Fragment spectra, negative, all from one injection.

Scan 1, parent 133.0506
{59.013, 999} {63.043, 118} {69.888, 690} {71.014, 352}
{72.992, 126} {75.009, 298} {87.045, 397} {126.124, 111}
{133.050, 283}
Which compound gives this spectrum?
Composition C5H9O4-; not identified further. Likely class: Organooxygen compounds.
Fragment ions: 133.050 = C5H9O4- (precursor); 87.045 = C4H7O2- loss of CH2O2; 75.009 = C2H3O3- loss of C3H6O; 72.992 = C2HO3- loss of C3H8O; 71.014 = C3H3O2- loss of C2H6O2; 59.013 = C2H3O2- loss of C3H6O2

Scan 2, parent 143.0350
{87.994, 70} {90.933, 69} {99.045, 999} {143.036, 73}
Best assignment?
Likely formula C6H8O4 ([M-H]-, ion C6H7O4-).
Fragment ions: 143.036 = C6H7O4- (precursor); 99.045 = C5H7O2- loss of CO2
Chance of each structure for C6H8O4 [M-H]-: Dihydromuconic acid, O=C(O)CC=CCC(=O)O: 0.30; 3-Methylglutaconic acid, CC(=CC(=O)O)CC(=O)O: 0.06; Lactide, CC1OC(=O)C(C)OC1=O: 0.05; something else: 0.59

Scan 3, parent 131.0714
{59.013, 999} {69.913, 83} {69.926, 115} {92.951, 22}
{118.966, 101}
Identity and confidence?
Composition C6H11O3-; not identified further.
Fragment ions: 59.013 = C2H3O2- loss of C4H8O

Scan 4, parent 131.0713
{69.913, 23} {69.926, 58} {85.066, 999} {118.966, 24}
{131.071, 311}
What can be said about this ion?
Composition C6H11O3-; not identified further.
Fragment ions: 131.071 = C6H11O3- (precursor); 85.066 = C5H9O- loss of CH2O2

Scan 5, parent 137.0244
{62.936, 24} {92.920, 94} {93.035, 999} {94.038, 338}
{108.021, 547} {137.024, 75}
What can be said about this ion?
Likely formula C7H6O3 ([M-H]-, ion C7H5O3-).
Fragment ions: 137.024 = C7H5O3- (precursor); 108.021 = C6H4O2-•; 93.035 = C6H5O- loss of CO2
Chance of each structure for C7H6O3 [M-H]-: (4-hydroxyphenyl) formate, O=COc1ccc(O)cc1: 0.06; 2,5-Dihydroxybenzaldehyde, O=Cc1cc(O)ccc1O: 0.04; 2,3-Dihydroxybenzaldehyde, O=Cc1cccc(O)c1O: 0.03; something else: 0.87

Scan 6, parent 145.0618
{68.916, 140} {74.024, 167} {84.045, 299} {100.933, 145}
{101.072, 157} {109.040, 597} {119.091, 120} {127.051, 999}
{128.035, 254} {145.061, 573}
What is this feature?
[M-H]-, C5H10N2O3, C(CC(=N)O)C(N)C(=O)O, Glutamine [level 2].
Fragment ions: 145.061 = C5H9N2O3- (precursor); 128.035 = C5H6NO3- loss of NH3; 127.051 = C5H7N2O2- loss of H2O; 109.040 = C5H5N2O- loss of 2 H2O; 101.072 = C4H9N2O- loss of CO2; 84.045 = C4H6NO- loss of CH3NO2; 74.024 = C2H4NO2- glycinate

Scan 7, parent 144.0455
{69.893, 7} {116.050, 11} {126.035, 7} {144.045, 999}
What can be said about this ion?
Likely formula C9H7NO ([M-H]-, ion C9H6NO-).
Fragment ions: 144.045 = C9H6NO- (precursor); 116.050 = C8H6N- loss of CO
Chance of each structure for C9H7NO [M-H]-: Indole-3-carboxaldehyde, O=Cc1c[nH]c2ccccc12: 0.30; Benzoylacetonitrile, N#CCC(=O)c1ccccc1: 0.04; something else: 0.66

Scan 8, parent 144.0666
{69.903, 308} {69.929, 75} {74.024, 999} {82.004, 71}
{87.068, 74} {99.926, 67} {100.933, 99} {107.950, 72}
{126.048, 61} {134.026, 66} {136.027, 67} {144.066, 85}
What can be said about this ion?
Likely formula C6H11NO3 ([M-H]-, ion C6H10NO3-).
Fragment ions: 144.066 = C6H10NO3- (precursor); 74.024 = C2H4NO2- loss of C4H6O
Chance of each structure for C6H11NO3 [M-H]-: N-butyrylglycine, CCCC(=O)NCC(=O)O: 0.12; N-Isobutyrylglycine, CC(C)C(=O)NCC(=O)O: 0.05; something else: 0.83

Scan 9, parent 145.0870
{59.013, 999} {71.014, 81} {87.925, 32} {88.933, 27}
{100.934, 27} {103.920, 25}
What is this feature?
Composition C7H13O3-; not identified further.
Fragment ions: 71.014 = C3H3O2- loss of C4H10O; 59.013 = C2H3O2- loss of C5H10O

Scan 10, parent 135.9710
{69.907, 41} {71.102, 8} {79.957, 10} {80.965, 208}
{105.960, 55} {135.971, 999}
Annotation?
Likely formula C2H3NO4S ([M-H]-, ion C2H2NO4S-).
Fragment ions: 135.971 = C2H2NO4S- (precursor); 105.960 = CNO3S- loss of CH2O; 80.965 = HO3S- loss of C2HNO
Chance of each structure for C2H3NO4S [M-H]-: isocyanatomethanesulfonic acid, O=C=NCS(=O)(=O)O: 0.19; O=C1COS(=O)(=O)N1 (in silico): 0.05; something else: 0.76

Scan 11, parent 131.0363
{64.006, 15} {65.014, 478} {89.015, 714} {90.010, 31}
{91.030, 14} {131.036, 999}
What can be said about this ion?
Composition C6H3N4-; not identified further.
Fragment ions: 131.036 = C6H3N4- (precursor); 90.010 = C4N3- loss of C2H3N; 65.014 = C3HN2- loss of C3H2N2

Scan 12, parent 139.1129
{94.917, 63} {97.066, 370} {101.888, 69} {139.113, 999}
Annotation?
Likely formula C9H16O ([M-H]-, ion C9H15O-).
Fragment ions: 139.113 = C9H15O- (precursor); 97.066 = C6H9O- loss of C3H6

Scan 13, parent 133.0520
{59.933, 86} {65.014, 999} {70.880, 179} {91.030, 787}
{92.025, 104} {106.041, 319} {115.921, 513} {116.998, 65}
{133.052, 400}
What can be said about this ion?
Composition C6H5N4-; not identified further.
Fragment ions: 133.052 = C6H5N4- (precursor); 106.041 = C5H4N3- loss of HCN; 92.025 = C4H2N3- loss of C2H3N; 91.030 = C5H3N2- loss of CH2N2; 65.014 = C3HN2- loss of C3H4N2

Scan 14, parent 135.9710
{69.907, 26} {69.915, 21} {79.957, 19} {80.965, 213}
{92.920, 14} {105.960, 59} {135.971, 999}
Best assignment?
Likely formula C2H3NO4S ([M-H]-, ion C2H2NO4S-).
Fragment ions: 135.971 = C2H2NO4S- (precursor); 105.960 = CNO3S- loss of CH2O; 80.965 = HO3S- loss of C2HNO
Chance of each structure for C2H3NO4S [M-H]-: isocyanatomethanesulfonic acid, O=C=NCS(=O)(=O)O: 0.19; O=C1COS(=O)(=O)N1 (in silico): 0.05; something else: 0.76

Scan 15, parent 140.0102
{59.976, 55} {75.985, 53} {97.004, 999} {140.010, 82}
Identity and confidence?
Likely formula C4H3N3O3 ([M-H]-, ion C4H2N3O3-).
Fragment ions: 140.010 = C4H2N3O3- (precursor); 97.004 = C3HN2O2- loss of HNCO

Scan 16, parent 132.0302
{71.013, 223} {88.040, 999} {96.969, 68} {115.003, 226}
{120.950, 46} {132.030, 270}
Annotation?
Best structure, with high confidence: Aspartic acid, NC(CC(=O)O)C(=O)O (C4H7NO4, [M-H]-).
Fragment ions: 132.030 = C4H6NO4- (precursor); 115.003 = C4H3O4- loss of NH3; 88.040 = C3H6NO2- loss of CO2; 71.013 = C3H3O2- loss of CH3NO2
Chance of each structure for C4H7NO4 [M-H]-: Aspartic acid, NC(CC(=O)O)C(=O)O: 0.97; something else: 0.03

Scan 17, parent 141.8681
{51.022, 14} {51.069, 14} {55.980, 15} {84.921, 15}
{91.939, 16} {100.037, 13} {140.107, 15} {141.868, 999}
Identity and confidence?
Not annotated.

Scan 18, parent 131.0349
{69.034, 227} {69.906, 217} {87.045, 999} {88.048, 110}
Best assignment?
Likely formula C5H8O4 ([M-H]-, ion C5H7O4-).
Fragment ions: 87.045 = C4H7O2- loss of CO2; 69.034 = C4H5O- loss of CH2O3
Chance of each structure for C5H8O4 [M-H]-: Methylsuccinic acid, CC(CC(=O)O)C(=O)O: 0.32; Glutaric acid, O=C(O)CCCC(=O)O: 0.16; something else: 0.52
